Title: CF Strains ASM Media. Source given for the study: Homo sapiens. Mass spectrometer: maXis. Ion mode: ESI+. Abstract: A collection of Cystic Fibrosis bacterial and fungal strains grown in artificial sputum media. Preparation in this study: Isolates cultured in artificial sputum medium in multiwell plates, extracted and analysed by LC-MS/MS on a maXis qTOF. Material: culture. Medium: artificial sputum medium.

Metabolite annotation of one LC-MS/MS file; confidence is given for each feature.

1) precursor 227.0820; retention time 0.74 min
# Very strong (over 70%)
212.058, 184.063
# Strong (30 to 70%)
227.082 [C13H11N2O2+ (precursor)], 114.092
# Medium (10 to 30%)
199.089, 185.070 [C11H9N2O+ loss of C2H2O], 184.971, 183.054 [C11H7N2O+ loss of C2H4O], 181.075 [C12H9N2+ loss of CH2O2], 156.065, 155.061 [C10H7N2+ loss of C3H4O2], 129.055, 116.071
# Weak (up to 10%)
138.059
ID: C13H11N2O2+; most likely C13H10N2O2 as [M+H]+. No structure assigned. (p = 0.91)

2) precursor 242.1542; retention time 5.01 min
# Very strong (over 70%)
172.075 [C11H10NO+ loss of C5H10]
# Strong (30 to 70%)
159.069
# Medium (10 to 30%)
242.158, 198.091 [C13H12NO+ loss of C3H8], 184.101, 183.105, 177.042, 173.080, 160.070, 160.040, 144.084, 130.068, 120.045 [C7H6NO+ loss of C9H14], 116.055
ID: The ion is C16H20NO+. Class: Quinolines and derivatives. (p = 0.99)

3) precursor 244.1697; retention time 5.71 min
# Very strong (over 70%)
159.068
# Strong (30 to 70%)
244.172 [C16H22NO+ (precursor)]
# Medium (10 to 30%)
186.092 [C12H12NO+ loss of C4H10], 180.056, 164.018, 161.076, 160.072, 158.067, 145.049, 130.062, 120.046 [C7H6NO+ loss of C9H16], 118.070, 103.041, 77.996 [C4NO+ loss of C12H22]
ID: C16H22NO+; most likely C16H21NO as [M+H]+. No structure assigned. Class: Quinolines and derivatives. (p = 0.98).
Ranked candidates for C16H21NO [M+H]+: HHQ, CCCCCCCc1cc(=O)c2ccccc2[nH]1, p=21%; 2-(5-methylhexyl)-1H-quinolin-4-one, CC(C)CCCCc1cc(=O)c2ccccc2[nH]1, p=19%; none of these, p=60%
